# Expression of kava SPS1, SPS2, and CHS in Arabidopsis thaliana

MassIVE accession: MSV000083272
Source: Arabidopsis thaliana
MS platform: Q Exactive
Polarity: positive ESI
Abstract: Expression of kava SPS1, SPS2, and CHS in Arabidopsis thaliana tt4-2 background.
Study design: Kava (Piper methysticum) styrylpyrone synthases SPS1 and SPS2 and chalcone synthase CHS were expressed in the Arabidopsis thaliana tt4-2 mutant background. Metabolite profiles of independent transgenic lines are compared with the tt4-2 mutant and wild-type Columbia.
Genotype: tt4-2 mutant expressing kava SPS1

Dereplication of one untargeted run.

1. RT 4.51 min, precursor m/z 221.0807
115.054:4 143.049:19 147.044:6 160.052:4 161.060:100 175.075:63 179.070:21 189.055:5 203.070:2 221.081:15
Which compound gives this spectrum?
Composition C12H13O4+; not identified further.
Annotated peaks: 221.081 C12H13O4+ precursor; 189.055 C11H9O3+; 179.070 C10H11O3+; 175.075 C11H11O2+; 161.060 C10H9O2+; 147.044 C9H7O2+; 143.049 C10H7O+
Ranked candidates: COc1cc(C=CC(O)CC(=O)O)ccc1O as [M+H-H2O]+ (in silico) 0.16; Feruperic acid, COc1cc(C=CC=CC(=O)O)ccc1O as [M+H]+ 0.07; none of these 0.77

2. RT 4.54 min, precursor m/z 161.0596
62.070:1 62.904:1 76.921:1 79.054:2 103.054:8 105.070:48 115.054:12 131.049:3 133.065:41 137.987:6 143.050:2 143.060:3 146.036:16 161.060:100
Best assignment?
Composition C10H9O2+; not identified further. Possibly formed in the source.
Annotated peaks: 161.060 C10H9O2+ precursor; 146.036 C9H6O2+•; 133.065 C9H9O+; 131.049 C9H7O+; 115.054 C9H7+; 105.070 C8H9+; 103.054 C8H7+; 79.054 C6H7+

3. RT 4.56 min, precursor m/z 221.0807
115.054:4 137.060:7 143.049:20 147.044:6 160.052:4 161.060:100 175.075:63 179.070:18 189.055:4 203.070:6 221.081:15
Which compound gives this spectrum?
Composition C12H13O4+; not identified further.
Annotated peaks: 221.081 C12H13O4+ precursor; 203.070 C12H11O3+; 189.055 C11H9O3+; 179.070 C10H11O3+; 175.075 C11H11O2+; 161.060 C10H9O2+; 147.044 C9H7O2+; 143.049 C10H7O+; 137.060 C8H9O2+; 115.054 C9H7+
Ranked candidates: COc1cc(C=CC(O)CC(=O)O)ccc1O as [M+H-H2O]+ (in silico) 0.16; Feruperic acid, COc1cc(C=CC=CC(=O)O)ccc1O as [M+H]+ 0.07; none of these 0.77

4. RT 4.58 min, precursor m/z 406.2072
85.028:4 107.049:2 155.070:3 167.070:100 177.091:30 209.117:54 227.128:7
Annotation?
C18H32NO9+; most likely C18H28O9 as [M+NH4]+. No structure assigned.
Annotated peaks: 227.128 C12H19O4+; 209.117 C12H17O3+; 177.091 C11H13O2+; 167.070 C9H11O3+

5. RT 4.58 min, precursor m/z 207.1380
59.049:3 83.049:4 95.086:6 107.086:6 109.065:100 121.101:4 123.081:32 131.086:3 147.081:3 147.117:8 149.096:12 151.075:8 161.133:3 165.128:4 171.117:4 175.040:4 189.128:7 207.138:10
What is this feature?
Composition C13H19O2+; not identified further.
Annotated peaks: 207.138 C13H19O2+ precursor; 189.128 C13H17O+; 171.117 C13H15+; 151.075 C9H11O2+; 149.096 C10H13O+; 147.117 C11H15+; 123.081 C8H11O+; 121.101 C9H13+; 109.065 C7H9O+; 107.086 C8H11+; 95.086 C7H11+; 83.049 C5H7O+

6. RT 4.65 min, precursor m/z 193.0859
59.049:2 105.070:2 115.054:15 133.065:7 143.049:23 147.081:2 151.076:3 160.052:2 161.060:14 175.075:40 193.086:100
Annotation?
Composition C11H13O3+; not identified further. Likely class: Cinnamic acids and derivatives.
Annotated peaks: 193.086 C11H13O3+ precursor; 175.075 C11H11O2+; 161.060 C10H9O2+; 151.076 C9H11O2+; 147.081 C10H11O+; 143.049 C10H7O+; 133.065 C9H9O+; 115.054 C9H7+; 105.070 C8H9+; 59.049 C3H7O+

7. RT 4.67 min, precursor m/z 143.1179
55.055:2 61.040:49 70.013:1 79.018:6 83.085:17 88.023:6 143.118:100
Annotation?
C7H15N2O+; most likely C7H14N2O as [M+H]+. No structure assigned.
Annotated peaks: 143.118 C7H15N2O+ precursor; 83.085 C6H11+; 55.055 C4H7+
Ranked candidates for C7H14N2O [M+H]+: cyclohexylurea, NC(=O)NC1CCCCC1 0.35; N-cyclohexyl-N-methylnitrous amide, CN(N=O)C1CCCCC1 0.04; none of these 0.61

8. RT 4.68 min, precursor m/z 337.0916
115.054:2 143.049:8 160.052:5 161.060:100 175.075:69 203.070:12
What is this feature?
Composition C16H17O8+; not identified further.
Annotated peaks: 203.070 C12H11O3+; 175.075 C11H11O2+; 161.060 C10H9O2+; 143.049 C10H7O+

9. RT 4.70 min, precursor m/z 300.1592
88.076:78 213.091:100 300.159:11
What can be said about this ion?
C18H22NO3+; most likely C18H21NO3 as [M+H]+. No structure assigned. Likely class: Benzene and substituted derivatives.
Annotated peaks: 300.159 C18H22NO3+ precursor; 213.091 C14H13O2+; 88.076 C4H10NO+

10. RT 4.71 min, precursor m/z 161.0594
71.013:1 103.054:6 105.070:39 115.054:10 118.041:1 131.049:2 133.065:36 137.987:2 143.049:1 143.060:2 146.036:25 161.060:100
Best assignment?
Composition C10H9O2+; not identified further. Likely class: Cinnamic acids and derivatives. Possibly formed in the source.
Annotated peaks: 161.060 C10H9O2+ precursor; 146.036 C9H6O2+•; 133.065 C9H9O+; 131.049 C9H7O+; 115.054 C9H7+; 105.070 C8H9+; 103.054 C8H7+

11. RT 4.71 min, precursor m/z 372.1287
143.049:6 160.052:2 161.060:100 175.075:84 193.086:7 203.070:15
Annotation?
C16H22NO9+; most likely C16H18O9 as [M+NH4]+. No structure assigned.
Annotated peaks: 203.070 C12H11O3+; 193.086 C11H13O3+; 175.075 C11H11O2+; 161.060 C10H9O2+; 143.049 C10H7O+

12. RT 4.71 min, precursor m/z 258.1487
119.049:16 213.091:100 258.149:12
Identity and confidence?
Composition C16H20NO2+; not identified further. Likely class: Benzene and substituted derivatives.
Annotated peaks: 258.149 C16H20NO2+ precursor; 213.091 C14H13O2+; 119.049 C8H7O+

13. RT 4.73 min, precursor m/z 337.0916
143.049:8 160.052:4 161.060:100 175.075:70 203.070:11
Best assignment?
Composition C16H17O8+; not identified further.
Annotated peaks: 203.070 C12H11O3+; 175.075 C11H11O2+; 161.060 C10H9O2+; 143.049 C10H7O+

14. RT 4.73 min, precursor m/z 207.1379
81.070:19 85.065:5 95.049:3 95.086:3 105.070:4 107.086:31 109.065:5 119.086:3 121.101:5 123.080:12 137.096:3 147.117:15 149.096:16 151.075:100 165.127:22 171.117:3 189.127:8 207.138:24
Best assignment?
Composition C13H19O2+; not identified further.
Annotated peaks: 207.138 C13H19O2+ precursor; 189.127 C13H17O+; 165.127 C11H17O+; 151.075 C9H11O2+; 149.096 C10H13O+; 147.117 C11H15+; 123.080 C8H11O+; 121.101 C9H13+; 109.065 C7H9O+; 107.086 C8H11+; 105.070 C8H9+; 85.065 C5H9O+; 81.070 C6H9+

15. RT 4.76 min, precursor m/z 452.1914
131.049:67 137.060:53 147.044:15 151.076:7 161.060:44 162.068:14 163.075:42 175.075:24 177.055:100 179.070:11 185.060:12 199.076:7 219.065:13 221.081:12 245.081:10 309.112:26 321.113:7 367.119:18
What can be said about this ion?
C22H30NO9+; most likely C22H26O9 as [M+NH4]+. No structure assigned.
Annotated peaks: 367.119 C21H19O6+; 321.113 C20H17O4+; 309.112 C19H17O4+; 245.081 C14H13O4+; 221.081 C12H13O4+; 219.065 C12H11O4+; 199.076 C13H11O2+; 185.060 C12H9O2+; 179.070 C10H11O3+; 177.055 C10H9O3+; 175.075 C11H11O2+; 163.075 C10H11O2+; 162.068 C10H10O2+•; 161.060 C10H9O2+; 151.076 C9H11O2+; 147.044 C9H7O2+; 137.060 C8H9O2+; 131.049 C9H7O+

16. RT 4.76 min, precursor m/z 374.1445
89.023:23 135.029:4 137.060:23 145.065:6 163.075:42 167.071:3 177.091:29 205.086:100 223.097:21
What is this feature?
C16H24NO9+; most likely C16H20O9 as [M+NH4]+. No structure assigned.
Annotated peaks: 223.097 C12H15O4+; 205.086 C12H13O3+; 177.091 C11H13O2+; 163.075 C10H11O2+; 145.065 C10H9O+; 137.060 C8H9O2+; 135.029 C4H7O5+; 89.023 C3H5O3+

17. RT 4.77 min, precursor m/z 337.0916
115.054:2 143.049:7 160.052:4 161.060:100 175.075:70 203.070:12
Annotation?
Composition C16H17O8+; not identified further.
Annotated peaks: 203.070 C12H11O3+; 175.075 C11H11O2+; 161.060 C10H9O2+; 143.049 C10H7O+

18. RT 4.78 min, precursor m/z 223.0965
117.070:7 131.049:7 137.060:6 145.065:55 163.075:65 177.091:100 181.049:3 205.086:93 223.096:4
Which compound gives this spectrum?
Composition C12H15O4+; not identified further. Co-elutes with 16, which gives this ion as a fragment: possibly formed in the source.
Annotated peaks: 223.096 C12H15O4+ precursor; 205.086 C12H13O3+; 177.091 C11H13O2+; 163.075 C10H11O2+; 145.065 C10H9O+; 137.060 C8H9O2+; 131.049 C9H7O+; 117.070 C9H9+

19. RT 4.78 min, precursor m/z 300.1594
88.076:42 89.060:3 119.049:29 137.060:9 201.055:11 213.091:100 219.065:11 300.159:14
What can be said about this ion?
C18H22NO3+; most likely C18H21NO3 as [M+H]+. No structure assigned.
Annotated peaks: 300.159 C18H22NO3+ precursor; 213.091 C14H13O2+; 201.055 C12H9O3+; 137.060 C8H9O2+; 119.049 C8H7O+; 88.076 C4H10NO+

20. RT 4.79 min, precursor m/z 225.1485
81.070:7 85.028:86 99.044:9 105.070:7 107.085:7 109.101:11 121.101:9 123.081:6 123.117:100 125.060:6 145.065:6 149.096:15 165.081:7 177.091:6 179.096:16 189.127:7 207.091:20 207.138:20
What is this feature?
Composition C13H21O3+; not identified further.
Annotated peaks: 207.138 C13H19O2+; 189.127 C13H17O+; 177.091 C11H13O2+; 149.096 C10H13O+; 145.065 C10H9O+; 125.060 C7H9O2+; 123.117 C9H15+; 123.081 C8H11O+; 121.101 C9H13+; 109.101 C8H13+; 107.085 C8H11+; 105.070 C8H9+; 99.044 C5H7O2+; 85.028 C4H5O2+; 81.070 C6H9+

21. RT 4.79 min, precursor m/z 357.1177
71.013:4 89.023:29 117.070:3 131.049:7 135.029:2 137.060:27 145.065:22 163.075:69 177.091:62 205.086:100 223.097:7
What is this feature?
C16H21O9+; most likely C16H20O9 as [M+H]+. No structure assigned.
Annotated peaks: 223.097 C12H15O4+; 205.086 C12H13O3+; 177.091 C11H13O2+; 163.075 C10H11O2+; 145.065 C10H9O+; 137.060 C8H9O2+; 131.049 C9H7O+; 89.023 C3H5O3+

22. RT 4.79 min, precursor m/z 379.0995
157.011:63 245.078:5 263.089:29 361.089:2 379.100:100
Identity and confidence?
C16H20NaO9+; most likely C16H20O9 as [M+Na]+. No structure assigned.
Annotated peaks: 379.100 C16H20NaO9+ precursor; 263.089 C12H16NaO5+; 245.078 C12H14NaO4+; 157.011 C4H6NaO5+

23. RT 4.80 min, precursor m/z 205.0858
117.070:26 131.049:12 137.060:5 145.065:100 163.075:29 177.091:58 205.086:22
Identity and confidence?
Composition C12H13O3+; not identified further. Likely class: Phenols.
Annotated peaks: 205.086 C12H13O3+ precursor; 177.091 C11H13O2+; 163.075 C10H11O2+; 145.065 C10H9O+; 137.060 C8H9O2+; 131.049 C9H7O+; 117.070 C9H9+

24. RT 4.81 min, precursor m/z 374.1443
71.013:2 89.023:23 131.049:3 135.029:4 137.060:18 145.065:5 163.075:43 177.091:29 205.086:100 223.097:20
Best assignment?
C16H24NO9+; most likely C16H20O9 as [M+NH4]+. No structure assigned.
Annotated peaks: 223.097 C12H15O4+; 205.086 C12H13O3+; 177.091 C11H13O2+; 163.075 C10H11O2+; 145.065 C10H9O+; 137.060 C8H9O2+; 135.029 C4H7O5+; 89.023 C3H5O3+

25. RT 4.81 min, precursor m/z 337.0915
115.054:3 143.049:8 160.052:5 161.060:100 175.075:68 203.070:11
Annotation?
Composition C16H17O8+; not identified further.
Annotated peaks: 203.070 C12H11O3+; 175.075 C11H11O2+; 161.060 C10H9O2+; 143.049 C10H7O+

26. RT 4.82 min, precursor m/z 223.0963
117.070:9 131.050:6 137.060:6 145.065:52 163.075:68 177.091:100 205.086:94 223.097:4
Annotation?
Composition C12H15O4+; not identified further.
Annotated peaks: 223.097 C12H15O4+ precursor; 205.086 C12H13O3+; 177.091 C11H13O2+; 163.075 C10H11O2+; 145.065 C10H9O+; 137.060 C8H9O2+; 131.050 C9H7O+; 117.070 C9H9+

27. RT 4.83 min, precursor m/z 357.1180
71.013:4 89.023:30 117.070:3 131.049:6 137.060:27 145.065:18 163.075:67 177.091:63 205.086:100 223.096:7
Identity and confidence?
C16H21O9+; most likely C16H20O9 as [M+H]+. No structure assigned.
Annotated peaks: 223.096 C12H15O4+; 205.086 C12H13O3+; 177.091 C11H13O2+; 163.075 C10H11O2+; 145.065 C10H9O+; 137.060 C8H9O2+; 131.049 C9H7O+; 89.023 C3H5O3+

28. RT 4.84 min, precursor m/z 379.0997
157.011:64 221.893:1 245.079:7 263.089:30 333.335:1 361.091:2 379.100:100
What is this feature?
C16H20NaO9+; most likely C16H20O9 as [M+Na]+. No structure assigned.
Annotated peaks: 379.100 C16H20NaO9+ precursor; 263.089 C12H16NaO5+; 245.079 C12H14NaO4+; 157.011 C4H6NaO5+

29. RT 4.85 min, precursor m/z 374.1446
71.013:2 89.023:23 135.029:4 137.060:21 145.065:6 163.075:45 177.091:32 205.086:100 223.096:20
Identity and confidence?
C16H24NO9+; most likely C16H20O9 as [M+NH4]+. No structure assigned.
Annotated peaks: 223.096 C12H15O4+; 205.086 C12H13O3+; 177.091 C11H13O2+; 163.075 C10H11O2+; 145.065 C10H9O+; 137.060 C8H9O2+; 135.029 C4H7O5+; 89.023 C3H5O3+
